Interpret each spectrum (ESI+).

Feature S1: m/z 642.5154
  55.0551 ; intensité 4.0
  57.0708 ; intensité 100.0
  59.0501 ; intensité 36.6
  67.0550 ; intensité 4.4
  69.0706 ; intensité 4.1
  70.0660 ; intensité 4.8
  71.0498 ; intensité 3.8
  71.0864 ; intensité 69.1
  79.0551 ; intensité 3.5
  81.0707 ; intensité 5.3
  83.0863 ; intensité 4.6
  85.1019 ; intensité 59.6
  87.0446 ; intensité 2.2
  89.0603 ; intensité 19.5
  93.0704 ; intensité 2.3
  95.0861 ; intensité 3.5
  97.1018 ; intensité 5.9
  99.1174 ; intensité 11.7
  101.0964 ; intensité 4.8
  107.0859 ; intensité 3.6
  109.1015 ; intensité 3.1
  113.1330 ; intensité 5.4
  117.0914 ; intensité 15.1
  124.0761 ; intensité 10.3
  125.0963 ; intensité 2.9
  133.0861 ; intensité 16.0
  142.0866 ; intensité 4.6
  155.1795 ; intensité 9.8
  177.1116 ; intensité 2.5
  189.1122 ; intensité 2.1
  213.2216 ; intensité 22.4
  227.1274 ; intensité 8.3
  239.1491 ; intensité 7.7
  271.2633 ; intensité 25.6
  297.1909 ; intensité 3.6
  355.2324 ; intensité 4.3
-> Ion C33H72NO10+, likely [M+NH4]+ of C33H68O10; structure open. Likely class: Organooxygen compounds. CE 27.5.
Candidates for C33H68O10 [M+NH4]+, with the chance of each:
  CCCCCCCCCCCOCC(C)OCC(C)OCC(C)OCC(C)OCCOCCOCCOCCOCCO (in silico) (18%)
  not listed (82%)

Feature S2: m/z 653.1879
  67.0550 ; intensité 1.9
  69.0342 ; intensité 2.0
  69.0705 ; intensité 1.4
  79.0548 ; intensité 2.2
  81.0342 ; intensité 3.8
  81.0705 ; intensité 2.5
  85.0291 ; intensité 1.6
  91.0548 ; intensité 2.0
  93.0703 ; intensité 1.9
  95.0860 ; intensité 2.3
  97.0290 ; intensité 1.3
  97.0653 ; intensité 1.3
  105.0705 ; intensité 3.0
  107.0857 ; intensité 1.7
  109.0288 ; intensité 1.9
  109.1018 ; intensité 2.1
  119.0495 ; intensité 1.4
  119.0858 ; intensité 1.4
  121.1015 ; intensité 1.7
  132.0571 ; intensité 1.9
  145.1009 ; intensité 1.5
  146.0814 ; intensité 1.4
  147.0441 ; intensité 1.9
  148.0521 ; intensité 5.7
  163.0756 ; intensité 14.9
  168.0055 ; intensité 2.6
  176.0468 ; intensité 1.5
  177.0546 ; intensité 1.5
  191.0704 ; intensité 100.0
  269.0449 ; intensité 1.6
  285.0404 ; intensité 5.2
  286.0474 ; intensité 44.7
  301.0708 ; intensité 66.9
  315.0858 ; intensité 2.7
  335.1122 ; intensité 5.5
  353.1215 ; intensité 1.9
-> The ion is C33H33O14+. CE 27.5.

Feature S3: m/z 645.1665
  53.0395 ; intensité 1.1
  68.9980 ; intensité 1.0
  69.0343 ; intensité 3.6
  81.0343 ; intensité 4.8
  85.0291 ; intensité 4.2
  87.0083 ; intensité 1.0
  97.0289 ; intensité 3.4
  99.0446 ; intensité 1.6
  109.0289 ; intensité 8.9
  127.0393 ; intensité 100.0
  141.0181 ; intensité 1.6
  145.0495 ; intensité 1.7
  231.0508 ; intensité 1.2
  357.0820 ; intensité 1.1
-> Formula C27H32O18 ([M+H]+), rings plus double bonds: 12. No structure assigned. CE 27.5.

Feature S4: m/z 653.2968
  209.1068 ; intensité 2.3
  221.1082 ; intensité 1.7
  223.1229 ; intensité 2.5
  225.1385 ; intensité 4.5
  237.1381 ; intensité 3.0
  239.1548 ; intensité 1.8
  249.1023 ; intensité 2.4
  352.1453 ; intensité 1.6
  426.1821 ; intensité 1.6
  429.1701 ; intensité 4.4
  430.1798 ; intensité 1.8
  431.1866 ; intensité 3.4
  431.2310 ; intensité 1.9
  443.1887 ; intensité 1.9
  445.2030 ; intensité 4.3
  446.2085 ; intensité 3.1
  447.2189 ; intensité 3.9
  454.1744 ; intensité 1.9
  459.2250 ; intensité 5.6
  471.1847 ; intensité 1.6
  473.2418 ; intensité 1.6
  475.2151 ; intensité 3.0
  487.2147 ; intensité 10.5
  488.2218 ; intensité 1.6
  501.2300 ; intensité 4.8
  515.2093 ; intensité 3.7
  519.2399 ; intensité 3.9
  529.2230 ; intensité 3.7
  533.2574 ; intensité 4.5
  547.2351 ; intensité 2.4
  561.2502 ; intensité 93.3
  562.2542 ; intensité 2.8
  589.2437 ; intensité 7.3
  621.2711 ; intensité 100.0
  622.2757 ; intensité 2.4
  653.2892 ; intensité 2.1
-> Ion C37H41N4O7+, likely [M+H]+ of C37H40N4O7; structure open. Likely class: Tetrapyrroles and derivatives. CE 27.5.
Candidates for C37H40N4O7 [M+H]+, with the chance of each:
  C=Cc1c2[nH]c(c1C)C=C1N=C(C(=C(O)C(=O)OC)C3=NC(=CC4=NC(=C2)C(C)=C4CC)C(C)=C3C(=O)OC)C(CCC(=O)OC)C1C (14%)
  C=Cc1c(C)c2cc3nc(c4c5nc(cc6[nH]c(cc1[nH]2)c(C)c6CC)C(C)=C5C(=O)OC4(OC)C(=O)OC)C(CCC(=O)OC)C3C (8%)
  not listed (78%)

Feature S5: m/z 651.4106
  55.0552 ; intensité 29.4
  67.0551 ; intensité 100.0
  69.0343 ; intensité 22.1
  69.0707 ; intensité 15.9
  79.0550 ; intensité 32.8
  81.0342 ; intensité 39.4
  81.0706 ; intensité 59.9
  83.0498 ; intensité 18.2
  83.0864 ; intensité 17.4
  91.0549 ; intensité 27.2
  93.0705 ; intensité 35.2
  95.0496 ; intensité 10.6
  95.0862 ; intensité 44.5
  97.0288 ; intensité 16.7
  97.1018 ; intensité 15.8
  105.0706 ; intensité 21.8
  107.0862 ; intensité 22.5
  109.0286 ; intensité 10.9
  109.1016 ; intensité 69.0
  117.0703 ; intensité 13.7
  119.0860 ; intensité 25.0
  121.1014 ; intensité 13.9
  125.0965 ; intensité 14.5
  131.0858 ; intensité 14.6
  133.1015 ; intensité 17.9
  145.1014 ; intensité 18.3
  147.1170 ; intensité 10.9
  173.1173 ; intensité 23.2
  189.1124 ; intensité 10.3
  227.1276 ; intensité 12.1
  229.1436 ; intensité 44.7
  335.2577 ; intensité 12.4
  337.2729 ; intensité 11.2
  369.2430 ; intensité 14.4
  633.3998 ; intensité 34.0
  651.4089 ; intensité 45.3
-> The ion is C36H59O10+. CE 27.5.

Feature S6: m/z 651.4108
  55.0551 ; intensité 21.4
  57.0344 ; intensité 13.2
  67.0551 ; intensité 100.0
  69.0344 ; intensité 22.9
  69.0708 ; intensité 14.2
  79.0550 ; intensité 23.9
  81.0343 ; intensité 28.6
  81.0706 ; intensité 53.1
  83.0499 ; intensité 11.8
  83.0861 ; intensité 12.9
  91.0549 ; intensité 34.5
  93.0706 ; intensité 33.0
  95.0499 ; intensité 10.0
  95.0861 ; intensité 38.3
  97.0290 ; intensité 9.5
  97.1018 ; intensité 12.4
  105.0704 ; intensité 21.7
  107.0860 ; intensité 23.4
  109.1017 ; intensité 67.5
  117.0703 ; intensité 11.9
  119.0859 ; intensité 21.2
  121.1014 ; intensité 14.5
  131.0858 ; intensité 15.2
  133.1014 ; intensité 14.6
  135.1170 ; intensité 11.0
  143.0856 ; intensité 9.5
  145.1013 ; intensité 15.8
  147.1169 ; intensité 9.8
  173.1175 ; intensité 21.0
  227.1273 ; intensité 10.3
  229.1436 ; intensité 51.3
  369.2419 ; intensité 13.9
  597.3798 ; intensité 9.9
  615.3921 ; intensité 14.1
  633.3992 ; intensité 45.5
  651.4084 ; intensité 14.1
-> The ion is C36H59O10+. CE 27.5.

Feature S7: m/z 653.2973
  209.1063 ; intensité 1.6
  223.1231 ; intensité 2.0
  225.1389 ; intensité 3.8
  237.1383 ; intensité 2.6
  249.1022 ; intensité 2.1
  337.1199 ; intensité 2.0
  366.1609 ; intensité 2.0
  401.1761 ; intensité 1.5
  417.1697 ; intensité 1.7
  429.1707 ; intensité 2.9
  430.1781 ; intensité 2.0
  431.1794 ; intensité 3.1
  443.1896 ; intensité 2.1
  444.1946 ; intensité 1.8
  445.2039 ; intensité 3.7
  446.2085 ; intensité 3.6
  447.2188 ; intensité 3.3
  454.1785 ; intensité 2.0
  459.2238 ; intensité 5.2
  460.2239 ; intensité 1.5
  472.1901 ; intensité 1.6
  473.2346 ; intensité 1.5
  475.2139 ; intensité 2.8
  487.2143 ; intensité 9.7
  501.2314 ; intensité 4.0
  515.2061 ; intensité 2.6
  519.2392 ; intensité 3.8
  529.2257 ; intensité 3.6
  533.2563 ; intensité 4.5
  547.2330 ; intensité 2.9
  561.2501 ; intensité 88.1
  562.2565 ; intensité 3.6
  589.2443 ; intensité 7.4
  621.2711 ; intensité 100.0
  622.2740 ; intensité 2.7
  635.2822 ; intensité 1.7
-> Ion C37H41N4O7+, likely [M+H]+ of C37H40N4O7; structure open. Likely class: Tetrapyrroles and derivatives. CE 27.5.
Candidates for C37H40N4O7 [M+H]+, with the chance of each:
  C=Cc1c2[nH]c(c1C)C=C1N=C(C(=C(O)C(=O)OC)C3=NC(=CC4=NC(=C2)C(C)=C4CC)C(C)=C3C(=O)OC)C(CCC(=O)OC)C1C (14%)
  C=Cc1c(C)c2cc3nc(c4c5nc(cc6[nH]c(cc1[nH]2)c(C)c6CC)C(C)=C5C(=O)OC4(OC)C(=O)OC)C(CCC(=O)OC)C3C (8%)
  not listed (78%)

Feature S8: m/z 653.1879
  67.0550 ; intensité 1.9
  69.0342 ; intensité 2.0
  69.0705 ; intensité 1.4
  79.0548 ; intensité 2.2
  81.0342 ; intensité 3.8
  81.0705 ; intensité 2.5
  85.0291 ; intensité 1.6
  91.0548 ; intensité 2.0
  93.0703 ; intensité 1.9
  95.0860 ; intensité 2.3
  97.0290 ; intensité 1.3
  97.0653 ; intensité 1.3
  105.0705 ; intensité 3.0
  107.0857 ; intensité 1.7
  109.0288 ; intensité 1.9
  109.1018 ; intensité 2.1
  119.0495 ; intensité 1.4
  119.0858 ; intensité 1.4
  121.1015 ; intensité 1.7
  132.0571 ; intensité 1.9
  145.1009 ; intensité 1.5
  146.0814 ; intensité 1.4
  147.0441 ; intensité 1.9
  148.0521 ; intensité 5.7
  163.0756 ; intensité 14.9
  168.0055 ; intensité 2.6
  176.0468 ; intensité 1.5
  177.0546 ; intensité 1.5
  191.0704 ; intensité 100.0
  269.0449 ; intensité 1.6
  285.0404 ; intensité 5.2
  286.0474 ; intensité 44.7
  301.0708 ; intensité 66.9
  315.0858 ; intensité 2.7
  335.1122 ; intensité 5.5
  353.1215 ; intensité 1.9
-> The ion is C33H33O14+. CE 27.5.
